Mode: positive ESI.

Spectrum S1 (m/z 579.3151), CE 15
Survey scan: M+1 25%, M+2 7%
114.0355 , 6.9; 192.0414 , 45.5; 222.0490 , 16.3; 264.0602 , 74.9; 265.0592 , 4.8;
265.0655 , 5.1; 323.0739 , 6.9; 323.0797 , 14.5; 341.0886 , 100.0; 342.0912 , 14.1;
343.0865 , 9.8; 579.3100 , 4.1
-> C34H44FN2O5+ fits the precursor and fragments; [M+H]+ of C34H43FN2O5. Structure not assigned. RT 18.4 min.
Fragment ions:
  m/z 114.0355 C5H5FNO+
  m/z 323.0739 C19H12FO4+
  m/z 323.0797 C18H12FN2O3+
  m/z 341.0886 C18H14FN2O4+

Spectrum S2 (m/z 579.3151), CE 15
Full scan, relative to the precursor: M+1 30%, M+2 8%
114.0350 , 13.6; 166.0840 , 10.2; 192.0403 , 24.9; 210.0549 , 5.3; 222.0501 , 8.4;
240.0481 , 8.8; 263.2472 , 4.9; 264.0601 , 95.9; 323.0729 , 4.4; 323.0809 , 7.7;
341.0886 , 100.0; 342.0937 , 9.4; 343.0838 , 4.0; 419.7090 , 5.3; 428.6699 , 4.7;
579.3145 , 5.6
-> Formula only (level 4): C35H41F3N2O2, [M+H]+. RT 18.9 min.
Fragment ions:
  m/z 210.0549 C13H8NO2+
  m/z 222.0501 C12H7F3N+
  m/z 323.0809 C19H10F3N2+
  m/z 341.0886 C19H12F3N2O+
  m/z 579.3145 C35H42F3N2O2+ (precursor)

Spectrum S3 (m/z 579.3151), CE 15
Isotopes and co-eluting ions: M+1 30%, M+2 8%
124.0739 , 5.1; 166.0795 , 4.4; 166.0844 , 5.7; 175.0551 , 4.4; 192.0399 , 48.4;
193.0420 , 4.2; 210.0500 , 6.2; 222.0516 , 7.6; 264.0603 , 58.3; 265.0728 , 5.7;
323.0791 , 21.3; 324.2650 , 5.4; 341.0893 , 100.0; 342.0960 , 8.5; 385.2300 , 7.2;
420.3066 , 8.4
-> Formula C35H41F3N2O2 ([M+H]+), rings plus double bonds: 15. No structure assigned. RT 18.9 min.
Fragment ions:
  m/z 124.0739 C7H10NO+
  m/z 210.0500 C11H7F3N+
  m/z 323.0791 C19H10F3N2+
  m/z 341.0893 C19H12F3N2O+

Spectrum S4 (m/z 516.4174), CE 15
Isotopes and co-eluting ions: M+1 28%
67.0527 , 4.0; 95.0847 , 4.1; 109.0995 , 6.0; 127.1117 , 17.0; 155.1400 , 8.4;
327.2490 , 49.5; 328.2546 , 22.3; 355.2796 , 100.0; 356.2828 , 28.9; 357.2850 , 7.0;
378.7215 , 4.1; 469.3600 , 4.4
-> Ion C29H58NO6+, likely [M+NH4]+ of C29H54O6; structure open. Likely class: Glycerolipids. (p = 0.94). RT 22.5 min.
Fragment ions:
  m/z 67.0527 C5H7+
  m/z 95.0847 C7H11+
  m/z 109.0995 C8H13+
  m/z 127.1117 C8H15O+
  m/z 327.2490 C19H35O4+
  m/z 355.2796 C21H39O4+

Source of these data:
Acquired on: Waters SYNAPT G2-S
